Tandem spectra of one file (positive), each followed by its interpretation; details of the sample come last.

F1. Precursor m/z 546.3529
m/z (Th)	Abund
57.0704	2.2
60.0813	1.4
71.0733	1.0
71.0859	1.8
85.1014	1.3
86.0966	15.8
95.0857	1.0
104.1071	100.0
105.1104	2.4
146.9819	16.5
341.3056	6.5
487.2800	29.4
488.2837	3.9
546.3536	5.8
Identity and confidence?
The ion is C26H54NNaO7P+. Class: Glycerophospholipids. Estimated probability 1.00. RT 412 s.
Peak assignments: 546.3536 C26H54NNaO7P+ precursor; 487.2800 C23H45NaO7P+ loss of C3H9N; 341.3056 C21H41O3+; 146.9819 C2H5NaO4P+; 104.1071 C5H14NO+; 86.0966 C5H12N+

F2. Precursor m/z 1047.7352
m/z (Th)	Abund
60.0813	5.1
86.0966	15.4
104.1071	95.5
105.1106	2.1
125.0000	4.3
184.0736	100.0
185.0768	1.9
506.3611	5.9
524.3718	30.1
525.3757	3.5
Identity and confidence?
The ion is C52H109N2O14P2+. Estimated probability 0.99. RT 412 s.
Peak assignments: 506.3611 C26H53NO6P+; 184.0736 C5H15NO4P+; 125.0000 C2H6O4P+; 104.1071 C5H14NO+; 86.0966 C5H12N+; 60.0813 C3H10N+

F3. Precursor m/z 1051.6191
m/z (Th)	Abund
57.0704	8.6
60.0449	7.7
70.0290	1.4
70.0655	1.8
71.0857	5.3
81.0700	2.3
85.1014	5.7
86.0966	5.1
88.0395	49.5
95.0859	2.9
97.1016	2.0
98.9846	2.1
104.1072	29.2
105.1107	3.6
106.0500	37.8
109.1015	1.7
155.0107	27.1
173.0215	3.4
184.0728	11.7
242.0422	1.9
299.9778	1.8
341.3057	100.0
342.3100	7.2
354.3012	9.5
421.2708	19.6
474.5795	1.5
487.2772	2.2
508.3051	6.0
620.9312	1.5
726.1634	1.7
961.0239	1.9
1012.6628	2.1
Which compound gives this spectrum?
The ion is C48H97N2O18P2+. Estimated probability 0.96. RT 412 s.
Peak assignments: 354.3012 C21H40NO3+; 341.3057 C21H41O3+; 184.0728 C5H15NO4P+; 155.0107 C3H8O5P+; 106.0500 C3H8NO3+; 104.1072 C5H14NO+; 88.0395 C3H6NO2+; 86.0966 C5H12N+; 85.1014 C6H13+; 71.0857 C5H11+; 60.0449 C2H6NO+; 57.0704 C4H9+

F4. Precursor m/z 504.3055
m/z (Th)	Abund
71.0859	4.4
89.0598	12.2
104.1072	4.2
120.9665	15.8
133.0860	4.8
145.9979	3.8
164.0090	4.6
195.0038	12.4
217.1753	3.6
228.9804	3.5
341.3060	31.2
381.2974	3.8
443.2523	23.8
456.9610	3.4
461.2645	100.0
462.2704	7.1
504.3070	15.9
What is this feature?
Lipid LPE 18:0 (C23H48NO7P, [M+Na]+), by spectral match. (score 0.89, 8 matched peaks). RT 414 s.
Peak assignments: 504.3070 C23H48NNaO7P+ precursor; 461.2645 C21H43NaO7P+ loss of C2H5N; 443.2523 C21H41NaO6P+ loss of C2H7NO; 381.2974 C21H42NaO4+ loss of C2H6NO3P; 341.3060 C21H41O3+ loss of C2H7NNaO4P; 195.0038 C3H9NaO6P+; 164.0090 C2H8NNaO4P+; 145.9979 C2H6NNaO3P+

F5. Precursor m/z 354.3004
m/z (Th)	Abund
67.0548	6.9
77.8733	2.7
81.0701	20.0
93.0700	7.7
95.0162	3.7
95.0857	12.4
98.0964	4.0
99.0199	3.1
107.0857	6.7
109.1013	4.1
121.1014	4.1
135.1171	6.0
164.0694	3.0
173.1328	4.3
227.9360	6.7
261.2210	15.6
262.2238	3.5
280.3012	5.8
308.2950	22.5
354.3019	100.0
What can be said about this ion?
The ion is C21H40NO3+. Estimated probability 1.00. RT 417 s.
Peak assignments: 354.3019 C21H40NO3+ precursor; 308.2950 C20H38NO+ loss of CH2O2; 280.3012 C19H38N+ loss of C2H2O3; 261.2210 C18H29O+ loss of C3H11NO2; 173.1328 C13H17+ loss of C8H23NO3; 135.1171 C10H15+; 121.1014 C9H13+; 109.1013 C8H13+; 107.0857 C8H11+; 98.0964 C6H12N+; 95.0857 C7H11+; 93.0700 C7H9+; 81.0701 C6H9+; 67.0548 C5H7+

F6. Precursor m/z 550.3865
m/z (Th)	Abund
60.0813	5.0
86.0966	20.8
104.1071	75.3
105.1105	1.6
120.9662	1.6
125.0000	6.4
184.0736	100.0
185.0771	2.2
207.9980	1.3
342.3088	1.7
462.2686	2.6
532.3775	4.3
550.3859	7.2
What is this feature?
[M+H]+ of LPC 20:1, C28H56NO7P (rule-based lipid annotation). Double-bond position and branching are not determined. RT 417 s.
Peak assignments: 550.3859 C28H57NO7P+ precursor; 532.3775 C28H55NO6P+ loss of H2O; 184.0736 C5H15NO4P+; 125.0000 C2H6O4P+; 104.1071 C5H14NO+; 86.0966 C5H12N+; 60.0813 C3H10N+

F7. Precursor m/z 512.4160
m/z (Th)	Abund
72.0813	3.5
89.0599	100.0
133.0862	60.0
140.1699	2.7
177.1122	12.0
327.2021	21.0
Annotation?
C26H58NO8+; most likely C26H54O8 as [M+NH4]+. No structure assigned. Estimated probability 0.96. RT 418 s.
Peak assignments: 327.2021 C14H31O8+ loss of C12H27N; 177.1122 C8H17O4+; 133.0862 C6H13O3+; 89.0599 C4H9O2+
Structure candidates for C26H54O8 [M+NH4]+, most likely first: 30% Dodecylheptaglycol, CCCCCCCCCCCCOCCOCCOCCOCCOCCOCCOCCO; 5% CCCCCCCCCCC(C)OCCOCCOCCOCCOCCOCCOCCO (in silico); 65% not listed

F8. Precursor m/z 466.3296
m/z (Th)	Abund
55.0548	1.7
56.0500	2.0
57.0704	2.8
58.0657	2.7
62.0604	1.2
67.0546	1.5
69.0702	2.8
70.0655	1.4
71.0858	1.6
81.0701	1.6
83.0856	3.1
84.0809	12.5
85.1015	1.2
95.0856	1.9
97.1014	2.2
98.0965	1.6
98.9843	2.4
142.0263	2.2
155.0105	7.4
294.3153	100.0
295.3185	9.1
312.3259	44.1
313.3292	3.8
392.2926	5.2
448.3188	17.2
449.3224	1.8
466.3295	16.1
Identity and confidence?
C23H49NO6P+; most likely C23H48NO6P as [M+H]+. No structure assigned. Estimated probability 0.97. RT 418 s.
Peak assignments: 466.3295 C23H49NO6P+ precursor; 448.3188 C23H47NO5P+ loss of H2O; 392.2926 C20H43NO4P+ loss of C3H6O2; 312.3259 C20H42NO+ loss of C3H7O5P; 294.3153 C20H40N+ loss of C3H9O6P; 155.0105 C3H8O5P+; 84.0809 C5H10N+

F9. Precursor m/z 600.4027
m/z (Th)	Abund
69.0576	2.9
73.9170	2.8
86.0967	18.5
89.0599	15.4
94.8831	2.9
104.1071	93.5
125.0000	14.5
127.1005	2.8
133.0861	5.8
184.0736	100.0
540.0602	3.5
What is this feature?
lysophosphatidylcholine; LPC 24:4; C32H58NO7P; [M+H]+. RT 421 s.
Peak assignments: 184.0736 C5H15NO4P+; 125.0000 C2H6O4P+; 104.1071 C5H14NO+; 86.0967 C5H12N+

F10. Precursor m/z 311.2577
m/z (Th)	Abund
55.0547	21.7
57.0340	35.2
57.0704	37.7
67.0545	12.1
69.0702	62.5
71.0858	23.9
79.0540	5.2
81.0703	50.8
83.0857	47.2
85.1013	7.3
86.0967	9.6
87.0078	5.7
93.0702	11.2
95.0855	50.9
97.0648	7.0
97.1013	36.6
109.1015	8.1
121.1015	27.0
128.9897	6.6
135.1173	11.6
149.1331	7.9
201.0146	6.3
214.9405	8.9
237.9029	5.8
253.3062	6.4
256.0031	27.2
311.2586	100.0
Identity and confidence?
Formula only (level 4): ion C19H35O3+; adduct uncertain. RT 423 s.
Peak assignments: 311.2586 C19H35O3+ precursor; 149.1331 C11H17+ loss of C8H18O3; 135.1173 C10H15+ loss of C9H20O3; 121.1015 C9H13+ loss of C10H22O3; 109.1015 C8H13+; 97.1013 C7H13+; 97.0648 C6H9O+; 95.0855 C7H11+; 93.0702 C7H9+; 87.0078 C3H3O3+; 85.1013 C6H13+; 83.0857 C6H11+; 81.0703 C6H9+; 79.0540 C6H7+; 71.0858 C5H11+; 69.0702 C5H9+; 67.0545 C5H7+; 57.0704 C4H9+; 57.0340 C3H5O+; 55.0547 C4H7+

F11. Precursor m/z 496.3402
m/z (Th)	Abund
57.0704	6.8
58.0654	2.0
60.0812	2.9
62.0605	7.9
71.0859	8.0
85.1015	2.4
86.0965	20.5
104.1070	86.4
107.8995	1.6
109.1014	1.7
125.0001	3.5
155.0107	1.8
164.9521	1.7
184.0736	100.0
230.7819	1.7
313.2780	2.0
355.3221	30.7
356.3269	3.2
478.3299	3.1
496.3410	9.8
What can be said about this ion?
The ion is C24H51NO7P+. Class: Glycerophospholipids. Estimated probability 1.00. RT 425 s.
Peak assignments: 496.3410 C24H51NO7P+ precursor; 355.3221 C22H43O3+ loss of C2H8NO4P; 184.0736 C5H15NO4P+; 104.1070 C5H14NO+; 86.0965 C5H12N+; 71.0859 C5H11+; 62.0605 C2H8NO+; 57.0704 C4H9+

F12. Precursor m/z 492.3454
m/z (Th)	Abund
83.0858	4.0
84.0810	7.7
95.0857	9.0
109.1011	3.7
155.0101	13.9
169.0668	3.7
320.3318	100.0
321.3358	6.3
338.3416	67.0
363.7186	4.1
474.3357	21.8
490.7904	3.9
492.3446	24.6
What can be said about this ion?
Lipid LPE O-20:2 (C25H50NO6P, [M+H]+); chains and positions are not fixed. Estimated probability 0.92. RT 426 s.
Peak assignments: 492.3446 C25H51NO6P+ precursor; 474.3357 C25H49NO5P+ loss of H2O; 338.3416 C22H44NO+ loss of C3H7O5P; 320.3318 C22H42N+ loss of C3H9O6P; 155.0101 C3H8O5P+; 95.0857 C7H11+; 84.0810 C5H10N+

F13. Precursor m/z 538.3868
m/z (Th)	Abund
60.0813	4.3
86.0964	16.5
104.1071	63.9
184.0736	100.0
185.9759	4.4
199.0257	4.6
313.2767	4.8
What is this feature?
Fragments are those of a lysophosphatidylcholine. Mass fits LPC 19:0, C27H56NO7P, as [M+H]+. RT 426 s.
Peak assignments: 184.0736 C5H15NO4P+; 104.1071 C5H14NO+; 86.0964 C5H12N+; 60.0813 C3H10N+

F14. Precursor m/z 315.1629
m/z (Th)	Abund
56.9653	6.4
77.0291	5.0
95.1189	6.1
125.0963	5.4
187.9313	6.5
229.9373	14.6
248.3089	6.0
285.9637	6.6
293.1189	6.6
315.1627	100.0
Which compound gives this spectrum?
No confident match or formula. RT 427 s.

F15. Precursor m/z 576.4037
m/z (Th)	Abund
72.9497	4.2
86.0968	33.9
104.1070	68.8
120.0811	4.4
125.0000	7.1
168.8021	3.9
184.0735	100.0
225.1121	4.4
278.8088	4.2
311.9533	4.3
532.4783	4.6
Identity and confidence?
Level 3: LPC 22:2 | C30H58NO7P | [M+H]+. RT 429 s.
Peak assignments: 225.1121 C12H17O4+; 184.0735 C5H15NO4P+; 125.0000 C2H6O4P+; 120.0811 C8H10N+; 104.1070 C5H14NO+; 86.0968 C5H12N+

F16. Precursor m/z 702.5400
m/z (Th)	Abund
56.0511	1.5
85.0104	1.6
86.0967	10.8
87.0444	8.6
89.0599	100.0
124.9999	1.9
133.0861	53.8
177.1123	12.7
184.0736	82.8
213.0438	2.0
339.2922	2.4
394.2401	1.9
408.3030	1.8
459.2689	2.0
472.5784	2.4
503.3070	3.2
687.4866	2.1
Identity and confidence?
The ion is best explained as C39H77NO7P+. RT 435 s.
Peak assignments: 184.0736 C5H15NO4P+; 87.0444 C4H7O2+; 86.0967 C5H12N+

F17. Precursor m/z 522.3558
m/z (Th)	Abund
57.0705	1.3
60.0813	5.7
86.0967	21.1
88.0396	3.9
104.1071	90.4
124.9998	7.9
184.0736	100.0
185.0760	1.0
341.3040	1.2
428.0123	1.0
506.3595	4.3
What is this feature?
Level 3: LPC 18:1 | C26H52NO7P | [M+H]+. Double-bond position and branching are not determined. RT 436 s.
Peak assignments: 184.0736 C5H15NO4P+; 124.9998 C2H6O4P+; 104.1071 C5H14NO+; 86.0967 C5H12N+; 60.0813 C3H10N+

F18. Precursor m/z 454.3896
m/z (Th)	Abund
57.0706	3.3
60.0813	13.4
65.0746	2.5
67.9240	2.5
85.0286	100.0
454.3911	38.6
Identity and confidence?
The ion is C27H52NO4+. Estimated probability 1.00. RT 437 s.
Peak assignments: 454.3911 C27H52NO4+ precursor; 85.0286 C4H5O2+; 60.0813 C3H10N+

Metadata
Source: Mus musculus
Acquired on: Q Exactive
Preparation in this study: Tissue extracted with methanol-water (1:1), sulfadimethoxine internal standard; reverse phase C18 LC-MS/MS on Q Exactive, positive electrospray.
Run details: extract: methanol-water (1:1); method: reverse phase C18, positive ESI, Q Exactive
Project: ABX 3D Mouse Plates 1-16
MassIVE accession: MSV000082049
